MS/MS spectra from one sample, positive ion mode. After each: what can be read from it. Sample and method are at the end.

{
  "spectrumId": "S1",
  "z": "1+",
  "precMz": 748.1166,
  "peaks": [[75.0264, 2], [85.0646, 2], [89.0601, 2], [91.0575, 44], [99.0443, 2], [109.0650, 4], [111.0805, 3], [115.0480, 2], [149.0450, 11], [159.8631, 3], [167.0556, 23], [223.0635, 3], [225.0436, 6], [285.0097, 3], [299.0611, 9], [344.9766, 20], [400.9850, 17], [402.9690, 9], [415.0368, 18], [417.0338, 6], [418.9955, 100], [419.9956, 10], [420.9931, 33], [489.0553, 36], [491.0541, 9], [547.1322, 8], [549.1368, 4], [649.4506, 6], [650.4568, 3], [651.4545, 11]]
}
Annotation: Unknown. Elutes at 11.6 min.

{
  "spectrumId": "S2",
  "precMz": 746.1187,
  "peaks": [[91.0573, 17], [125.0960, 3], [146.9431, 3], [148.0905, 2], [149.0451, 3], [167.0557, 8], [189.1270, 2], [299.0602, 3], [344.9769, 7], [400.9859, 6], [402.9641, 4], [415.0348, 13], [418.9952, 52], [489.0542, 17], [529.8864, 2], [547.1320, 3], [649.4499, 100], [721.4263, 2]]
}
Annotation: Unknown. Elutes at 11.6 min.

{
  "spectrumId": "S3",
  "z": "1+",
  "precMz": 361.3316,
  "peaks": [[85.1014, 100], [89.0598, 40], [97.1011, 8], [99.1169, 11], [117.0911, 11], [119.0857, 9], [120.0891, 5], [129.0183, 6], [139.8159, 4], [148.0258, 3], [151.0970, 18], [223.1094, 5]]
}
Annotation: Ion formula C21H45O4+; adduct and structure open. Elutes at 11.7 min.
Peak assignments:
  m/z 85.1014 C6H13+
  m/z 97.1011 C7H13+
  m/z 99.1169 C7H15+
  m/z 117.0911 C6H13O2+
  m/z 119.0857 C9H11+
  m/z 151.0970 C6H15O4+

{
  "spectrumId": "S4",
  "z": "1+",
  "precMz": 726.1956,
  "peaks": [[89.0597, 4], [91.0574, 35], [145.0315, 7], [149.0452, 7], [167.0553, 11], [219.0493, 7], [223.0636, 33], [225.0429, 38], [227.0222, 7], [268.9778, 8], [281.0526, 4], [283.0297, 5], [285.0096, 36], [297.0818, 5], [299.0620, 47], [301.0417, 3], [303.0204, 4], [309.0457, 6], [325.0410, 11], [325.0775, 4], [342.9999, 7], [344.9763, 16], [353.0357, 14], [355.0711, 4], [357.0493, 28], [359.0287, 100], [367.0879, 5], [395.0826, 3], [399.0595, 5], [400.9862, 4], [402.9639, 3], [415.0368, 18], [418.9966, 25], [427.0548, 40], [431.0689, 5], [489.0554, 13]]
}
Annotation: No annotation. Elutes at 11.7 min.

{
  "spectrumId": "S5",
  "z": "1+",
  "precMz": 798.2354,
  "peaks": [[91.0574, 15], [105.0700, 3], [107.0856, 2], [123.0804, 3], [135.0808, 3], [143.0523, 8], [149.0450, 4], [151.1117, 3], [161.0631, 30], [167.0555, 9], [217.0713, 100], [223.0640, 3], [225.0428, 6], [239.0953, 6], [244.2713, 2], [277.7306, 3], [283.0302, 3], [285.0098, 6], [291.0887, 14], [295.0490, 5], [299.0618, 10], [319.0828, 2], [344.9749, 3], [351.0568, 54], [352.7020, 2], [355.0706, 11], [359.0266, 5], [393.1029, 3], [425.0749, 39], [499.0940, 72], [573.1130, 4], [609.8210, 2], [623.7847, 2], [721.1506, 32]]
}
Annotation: Unassigned. Elutes at 11.7 min.

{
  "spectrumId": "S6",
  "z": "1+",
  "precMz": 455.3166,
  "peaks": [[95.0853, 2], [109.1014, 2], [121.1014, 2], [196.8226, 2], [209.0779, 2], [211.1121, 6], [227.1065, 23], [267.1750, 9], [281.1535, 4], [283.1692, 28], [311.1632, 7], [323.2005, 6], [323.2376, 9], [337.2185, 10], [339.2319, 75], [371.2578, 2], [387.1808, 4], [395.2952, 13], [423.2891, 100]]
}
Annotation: Ion formula C29H43O4+; adduct and structure open. Elutes at 11.8 min.
Peak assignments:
  m/z 211.1121 C15H15O+
  m/z 227.1065 C15H15O2+
  m/z 267.1750 C19H23O+
  m/z 281.1535 C19H21O2+
  m/z 283.1692 C19H23O2+
  m/z 323.2005 C22H27O2+
  m/z 323.2376 C23H31O+
  m/z 339.2319 C23H31O2+
  m/z 395.2952 C27H39O2+ loss of C2H4O2
  m/z 423.2891 C28H39O3+ loss of CH4O

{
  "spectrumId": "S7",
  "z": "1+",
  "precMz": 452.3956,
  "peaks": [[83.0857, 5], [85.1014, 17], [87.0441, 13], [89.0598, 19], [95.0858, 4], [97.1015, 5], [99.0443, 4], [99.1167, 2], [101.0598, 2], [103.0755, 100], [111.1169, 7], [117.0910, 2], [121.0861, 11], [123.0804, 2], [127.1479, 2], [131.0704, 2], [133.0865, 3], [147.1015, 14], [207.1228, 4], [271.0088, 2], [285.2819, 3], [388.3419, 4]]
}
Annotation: Ion C24H54NO6+, likely [M+NH4]+ of C24H50O6; structure open. Elutes at 11.8 min.
Peak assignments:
  m/z 83.0857 C6H11+
  m/z 85.1014 C6H13+
  m/z 87.0441 C4H7O2+
  m/z 97.1015 C7H13+
  m/z 103.0755 C5H11O2+
  m/z 111.1169 C8H15+
  m/z 147.1015 C7H15O3+

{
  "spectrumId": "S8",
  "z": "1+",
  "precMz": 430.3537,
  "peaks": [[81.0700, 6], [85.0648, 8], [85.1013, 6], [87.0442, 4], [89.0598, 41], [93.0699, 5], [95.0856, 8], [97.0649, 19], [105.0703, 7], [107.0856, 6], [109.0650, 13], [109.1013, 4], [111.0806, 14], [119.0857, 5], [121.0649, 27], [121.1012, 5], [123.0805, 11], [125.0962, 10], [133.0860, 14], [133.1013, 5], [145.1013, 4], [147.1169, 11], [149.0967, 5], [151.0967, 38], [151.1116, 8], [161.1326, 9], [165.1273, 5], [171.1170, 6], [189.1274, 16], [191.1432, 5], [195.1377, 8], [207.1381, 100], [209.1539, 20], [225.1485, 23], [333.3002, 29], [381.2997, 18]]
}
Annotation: Ion formula probably C24H48NO5+. Elutes at 11.8 min.
Peak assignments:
  m/z 81.0700 C6H9+
  m/z 85.0648 C5H9O+
  m/z 85.1013 C6H13+
  m/z 93.0699 C7H9+
  m/z 95.0856 C7H11+
  m/z 97.0649 C6H9O+
  m/z 105.0703 C8H9+
  m/z 107.0856 C8H11+
  m/z 109.0650 C7H9O+
  m/z 111.0806 C7H11O+
  m/z 119.0857 C9H11+
  m/z 121.0649 C8H9O+
  m/z 125.0962 C8H13O+
  m/z 147.1169 C11H15+
  m/z 151.0967 C6H15O4+
  m/z 151.1116 C10H15O+
  m/z 161.1326 C12H17+
  m/z 165.1273 C11H17O+
  m/z 171.1170 C13H15+
  m/z 189.1274 C13H17O+
  m/z 191.1432 C13H19O+
  m/z 195.1377 C12H19O2+
  m/z 207.1381 C13H19O2+
  m/z 209.1539 C13H21O2+
  m/z 225.1485 C13H21O3+
  m/z 333.3002 C19H41O4+ loss of C5H7NO
  m/z 381.2997 C23H41O4+ loss of CH7NO

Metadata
Source given for the study: environmental samples
Acquired on: Q Exactive
Preparation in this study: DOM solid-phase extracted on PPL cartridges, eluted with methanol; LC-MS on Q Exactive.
Extract: PPL solid-phase extraction, methanol
Setting: water depth 25 m
Material: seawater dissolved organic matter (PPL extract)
Project: DOM - Patagonia Fjord
Repository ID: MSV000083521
